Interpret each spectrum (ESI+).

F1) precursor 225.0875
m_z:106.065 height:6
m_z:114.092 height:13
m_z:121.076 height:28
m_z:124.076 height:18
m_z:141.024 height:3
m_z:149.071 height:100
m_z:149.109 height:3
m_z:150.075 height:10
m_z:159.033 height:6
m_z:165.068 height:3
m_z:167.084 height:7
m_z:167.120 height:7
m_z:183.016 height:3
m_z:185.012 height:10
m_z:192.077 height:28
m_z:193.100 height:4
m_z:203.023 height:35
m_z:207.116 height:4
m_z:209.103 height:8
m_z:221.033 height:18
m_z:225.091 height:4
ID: Likely formula C10H12N2O4 ([M+H]+, ion C10H13N2O4+). Estimated probability 0.99. Observed at 0.7 min.
Peak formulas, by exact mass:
m/z 225.091 C10H13N2O4+ precursor
m/z 167.084 C8H11N2O2+ loss of C2H2O2
m/z 149.071 C8H9N2O+ loss of C2H4O3
m/z 124.076 C7H10NO+ loss of C3H3NO3
m/z 121.076 C7H9N2+ loss of C3H4O4
m/z 106.065 C7H8N+ loss of C3H5NO4

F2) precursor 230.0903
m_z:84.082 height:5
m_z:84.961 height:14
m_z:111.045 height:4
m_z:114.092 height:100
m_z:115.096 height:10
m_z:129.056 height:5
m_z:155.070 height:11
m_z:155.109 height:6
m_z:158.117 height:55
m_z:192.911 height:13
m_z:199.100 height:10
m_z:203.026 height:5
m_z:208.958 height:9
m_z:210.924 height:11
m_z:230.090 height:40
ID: The ion is C10H13N3NaO2+. This ion alone may not settle the call. Estimated probability 0.93. Observed at 1.2 min.
Peak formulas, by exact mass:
m/z 230.090 C10H13N3NaO2+ precursor
m/z 114.092 C6H12NO+ loss of C4HN2NaO
m/z 111.045 C6H7O2+ loss of C4H6N3Na
m/z 84.082 C5H10N+ loss of C5H3N2NaO2

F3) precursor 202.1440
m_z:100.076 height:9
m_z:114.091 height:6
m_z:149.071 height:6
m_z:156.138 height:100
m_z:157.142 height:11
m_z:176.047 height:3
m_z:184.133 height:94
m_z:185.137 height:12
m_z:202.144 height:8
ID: Likely formula C10H19NO3 ([M+H]+, ion C10H20NO3+). Class: Fatty Acyls. Estimated probability 0.97. Observed at 2.6 min.
Chance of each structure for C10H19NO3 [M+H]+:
0.07 5-oxo-5-(pentylamino)pentanoic acid, CCCCCNC(=O)CCCC(=O)O
0.04 5-(3-methylbutylamino)-5-oxopentanoic acid, CC(C)CCNC(=O)CCCC(=O)O
0.89 other
Peak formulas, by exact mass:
m/z 202.144 C10H20NO3+ precursor
m/z 184.133 C10H18NO2+ loss of H2O
m/z 156.138 C9H18NO+ loss of CH2O2
m/z 114.091 C6H12NO+ loss of C4H8O2
m/z 100.076 C5H10NO+ loss of C5H10O2

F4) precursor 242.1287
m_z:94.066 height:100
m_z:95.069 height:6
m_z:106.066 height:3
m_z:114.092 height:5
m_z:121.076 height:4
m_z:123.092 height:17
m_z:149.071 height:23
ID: Likely formula C14H15N3O ([M+H]+, ion C14H16N3O+). Estimated probability 1.00. Observed at 2.7 min.
Chance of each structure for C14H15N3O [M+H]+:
0.08 1-(3-amino-4-methylphenyl)-3-phenylurea, Cc1ccc(NC(=O)Nc2ccccc2)cc1N
0.04 1-(3-amino-2-methylphenyl)-3-phenylurea, Cc1c(N)cccc1NC(=O)Nc1ccccc1
0.03 1-(5-amino-2-methylphenyl)-3-phenylurea, Cc1ccc(N)cc1NC(=O)Nc1ccccc1
0.85 other
Peak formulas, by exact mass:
m/z 149.071 C8H9N2O+ loss of C6H7N
m/z 123.092 C7H11N2+ loss of C7H5NO
m/z 121.076 C7H9N2+ loss of C7H7NO
m/z 114.092 C6H12NO+ loss of C8H4N2
m/z 94.066 C6H8N+ loss of C8H8N2O

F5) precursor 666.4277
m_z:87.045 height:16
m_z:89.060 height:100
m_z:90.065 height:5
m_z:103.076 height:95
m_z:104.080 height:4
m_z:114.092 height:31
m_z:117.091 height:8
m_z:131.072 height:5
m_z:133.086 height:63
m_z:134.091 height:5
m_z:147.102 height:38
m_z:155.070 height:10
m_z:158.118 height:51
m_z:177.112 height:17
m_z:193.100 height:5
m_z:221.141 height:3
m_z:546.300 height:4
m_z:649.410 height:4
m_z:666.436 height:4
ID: The ion is C29H64NO15+. Class: Organooxygen compounds. Estimated probability 1.00. Observed at 3.0 min.
Peak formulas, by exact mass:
m/z 666.436 C29H64NO15+ precursor
m/z 649.410 C29H61O15+ loss of NH3
m/z 193.100 C15H13+
m/z 177.112 C8H17O4+
m/z 158.118 C8H16NO2+
m/z 147.102 C7H15O3+
m/z 133.086 C6H13O3+
m/z 131.072 C6H11O3+
m/z 117.091 C6H13O2+
m/z 103.076 C5H11O2+
m/z 89.060 C4H9O2+
m/z 87.045 C4H7O2+

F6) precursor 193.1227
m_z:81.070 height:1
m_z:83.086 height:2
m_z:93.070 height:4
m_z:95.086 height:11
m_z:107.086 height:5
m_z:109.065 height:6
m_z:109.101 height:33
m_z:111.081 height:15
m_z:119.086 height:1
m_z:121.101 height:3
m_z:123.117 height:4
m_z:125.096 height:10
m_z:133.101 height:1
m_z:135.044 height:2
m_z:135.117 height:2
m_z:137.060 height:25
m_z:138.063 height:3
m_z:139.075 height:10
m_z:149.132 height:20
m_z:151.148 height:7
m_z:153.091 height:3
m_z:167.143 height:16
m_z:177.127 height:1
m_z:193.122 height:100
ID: The ion is C12H17O2+. Estimated probability 1.00. Observed at 5.0 min.
Peak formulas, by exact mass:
m/z 193.122 C12H17O2+ precursor
m/z 153.091 C9H13O2+ loss of C3H4
m/z 149.132 C11H17+ loss of CO2
m/z 139.075 C8H11O2+ loss of C4H6
m/z 137.060 C8H9O2+ loss of C4H8
m/z 135.117 C10H15+ loss of C2H2O2
m/z 135.044 C8H7O2+ loss of C4H10
m/z 125.096 C8H13O+ loss of C4H4O
m/z 123.117 C9H15+ loss of C3H2O2
m/z 121.101 C9H13+ loss of C3H4O2
m/z 111.081 C7H11O+ loss of C5H6O
m/z 109.101 C8H13+ loss of C4H4O2
m/z 109.065 C7H9O+ loss of C5H8O
m/z 107.086 C8H11+ loss of C4H6O2
m/z 95.086 C7H11+ loss of C5H6O2
m/z 93.070 C7H9+ loss of C5H8O2
m/z 83.086 C6H11+ loss of C6H6O2
m/z 81.070 C6H9+ loss of C6H8O2

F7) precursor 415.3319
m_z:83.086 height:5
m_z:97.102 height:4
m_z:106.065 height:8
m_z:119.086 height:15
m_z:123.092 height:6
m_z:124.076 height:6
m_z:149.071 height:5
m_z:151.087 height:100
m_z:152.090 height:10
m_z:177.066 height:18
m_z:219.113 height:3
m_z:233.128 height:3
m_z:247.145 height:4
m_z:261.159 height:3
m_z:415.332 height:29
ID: Likely formula C26H42N2O2 ([M+H]+, ion C26H43N2O2+). Class: Benzene and substituted derivatives. Estimated probability 0.94. Observed at 8.2 min.
Peak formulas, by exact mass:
m/z 415.332 C26H43N2O2+ precursor
m/z 247.145 C14H19N2O2+ loss of C12H24
m/z 177.066 C9H9N2O2+
m/z 151.087 C8H11N2O+
m/z 149.071 C8H9N2O+
m/z 124.076 C7H10NO+
m/z 123.092 C7H11N2+
m/z 119.086 C9H11+
m/z 106.065 C7H8N+
m/z 97.102 C7H13+
m/z 83.086 C6H11+

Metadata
Organism or sample type: Homo sapiens
Instrument: Q Exactive
Study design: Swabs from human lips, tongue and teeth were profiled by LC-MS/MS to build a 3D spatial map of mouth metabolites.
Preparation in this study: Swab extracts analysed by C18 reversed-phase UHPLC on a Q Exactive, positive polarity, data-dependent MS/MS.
Material: mouth swab
Method: C18 RP-UHPLC, Q Exactive, positive mode
Title: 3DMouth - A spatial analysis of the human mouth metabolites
Keywords: Human, Swab, Mouth, Teeth
